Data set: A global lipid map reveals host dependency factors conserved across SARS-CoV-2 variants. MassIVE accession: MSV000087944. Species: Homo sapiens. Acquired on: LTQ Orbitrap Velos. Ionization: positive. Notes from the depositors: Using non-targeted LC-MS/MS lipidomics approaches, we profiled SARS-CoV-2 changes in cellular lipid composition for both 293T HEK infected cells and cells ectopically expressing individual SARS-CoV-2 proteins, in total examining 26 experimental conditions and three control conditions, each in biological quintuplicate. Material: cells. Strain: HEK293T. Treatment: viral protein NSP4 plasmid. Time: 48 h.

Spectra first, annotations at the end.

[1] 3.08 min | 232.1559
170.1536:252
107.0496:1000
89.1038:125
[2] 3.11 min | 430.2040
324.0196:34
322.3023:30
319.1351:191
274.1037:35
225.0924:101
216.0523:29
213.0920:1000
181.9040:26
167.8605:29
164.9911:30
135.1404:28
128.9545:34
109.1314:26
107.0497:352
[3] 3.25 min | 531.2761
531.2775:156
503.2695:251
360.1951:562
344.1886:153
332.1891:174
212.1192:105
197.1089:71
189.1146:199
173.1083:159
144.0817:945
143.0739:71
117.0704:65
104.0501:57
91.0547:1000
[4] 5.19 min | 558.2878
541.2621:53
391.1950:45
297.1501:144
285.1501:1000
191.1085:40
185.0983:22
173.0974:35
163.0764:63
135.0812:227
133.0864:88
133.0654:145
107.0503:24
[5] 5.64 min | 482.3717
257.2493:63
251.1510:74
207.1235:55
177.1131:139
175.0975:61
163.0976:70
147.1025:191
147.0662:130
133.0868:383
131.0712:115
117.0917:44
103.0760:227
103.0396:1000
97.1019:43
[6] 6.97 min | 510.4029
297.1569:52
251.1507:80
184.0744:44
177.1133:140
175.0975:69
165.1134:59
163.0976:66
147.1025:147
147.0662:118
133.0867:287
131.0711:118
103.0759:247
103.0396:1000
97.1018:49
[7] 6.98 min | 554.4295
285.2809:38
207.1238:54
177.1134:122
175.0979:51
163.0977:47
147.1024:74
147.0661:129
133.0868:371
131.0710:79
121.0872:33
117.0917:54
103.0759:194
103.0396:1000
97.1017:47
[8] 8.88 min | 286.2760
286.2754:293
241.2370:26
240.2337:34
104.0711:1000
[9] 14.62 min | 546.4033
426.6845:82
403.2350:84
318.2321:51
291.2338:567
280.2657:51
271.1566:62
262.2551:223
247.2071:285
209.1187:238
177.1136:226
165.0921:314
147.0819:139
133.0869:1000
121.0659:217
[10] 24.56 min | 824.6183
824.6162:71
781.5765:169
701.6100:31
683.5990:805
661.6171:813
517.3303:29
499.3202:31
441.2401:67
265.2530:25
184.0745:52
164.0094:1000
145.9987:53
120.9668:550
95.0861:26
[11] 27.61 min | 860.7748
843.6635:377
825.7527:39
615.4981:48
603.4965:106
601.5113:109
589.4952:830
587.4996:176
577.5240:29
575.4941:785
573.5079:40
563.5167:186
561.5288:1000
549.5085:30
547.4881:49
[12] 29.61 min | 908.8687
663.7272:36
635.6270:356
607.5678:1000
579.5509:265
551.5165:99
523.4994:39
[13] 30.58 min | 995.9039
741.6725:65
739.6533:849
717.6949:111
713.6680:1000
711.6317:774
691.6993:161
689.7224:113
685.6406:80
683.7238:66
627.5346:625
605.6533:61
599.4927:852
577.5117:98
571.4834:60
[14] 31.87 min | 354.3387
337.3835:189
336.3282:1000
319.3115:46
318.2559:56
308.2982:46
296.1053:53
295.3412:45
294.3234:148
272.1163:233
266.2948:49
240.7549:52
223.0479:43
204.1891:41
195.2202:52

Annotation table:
1 (232.1559): Ion formula C11H22NO4+; adduct and structure open. Estimated probability 0.90.
2 (430.2040): Fragment formulas: 319.1351 C21H19O3+, 225.0924 C15H13O2+, 213.0920 C14H13O2+, 107.0497 C7H7O+. C27H28NO4+; most likely C27H24O4 as [M+NH4]+. No structure assigned. Class: Diarylheptanoids. Estimated probability 0.95.
Chance of each structure for C27H24O4 [M+NH4]+: Oc1ccccc1Cc1cccc(Cc2cccc(Cc3ccccc3O)c2O)c1O: 25% | Oc1ccc(Cc2cc(Cc3ccc(O)c(Cc4ccc(O)cc4)c3)ccc2O)cc1: 14% | Oc1ccccc1Cc1ccc(O)c(Cc2cc(Cc3ccccc3O)ccc2O)c1: 5% | Oc1ccc(Cc2ccc(O)c(Cc3cc(Cc4ccc(O)cc4)ccc3O)c2)cc1: 4% | something else: 52%
3 (531.2761): Assigned ions: 360.1951 C20H22N7+, 189.1146 C10H13N4+, 144.0817 C10H10N+, 91.0547 C7H7+. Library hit: c1ccc(Cn2cc(CN(Cc3cn(Cc4ccccc4)nn3)Cc3cn(Cc4ccccc4)nn3)nn2)cc1; C30H30N10; [M+H]+.
4 (558.2878): C34H40NO6+; most likely C34H36O6 as [M+NH4]+. No structure assigned.
5 (482.3717): C24H52NO8+; most likely C24H48O8 as [M+NH4]+. No structure assigned. Estimated probability 0.99.
Chance of each structure for C24H48O8 [M+NH4]+: 3,6,9,12,15,18-Hexaoxatriacontanoic acid, CCCCCCCCCCCCOCCOCCOCCOCCOCCOCC(=O)O: 35% | something else: 65%
6 (510.4029): C26H56NO8+; most likely C26H52O8 as [M+NH4]+. No structure assigned. Class: Carboxylic acids and derivatives.
Chance of each structure for C26H52O8 [M+NH4]+: CCCCCCCCCCCCCCOCCOCCOCCOCCOCCOCC(=O)O: 22% | something else: 78%
7 (554.4295): Main product ions: 133.0868 C6H13O3+, 103.0759 C5H11O2+, 103.0396 C4H7O3+. C28H60NO9+; most likely C28H56O9 as [M+NH4]+. No structure assigned. Estimated probability 0.96.
8 (286.2760): Ion formula C17H36NO2+; adduct and structure open. Estimated probability 0.92.
9 (546.4033): Ion formula C29H56NO8+; adduct and structure open. Estimated probability 1.00.
10 (824.6183): Ion formula C45H88NNaO8P+; adduct and structure open. Class: Glycerophospholipids.
11 (860.7748): Ion formula C54H102NO6+; adduct and structure open. Class: Glycerolipids.
12 (908.8687): Ion formula C57H114NO6+; adduct and structure open. Class: Glycerolipids.
13 (995.9039): Ion formula probably C63H120NaO6+.
14 (354.3387): Ion formula C22H44NO2+; adduct and structure open.
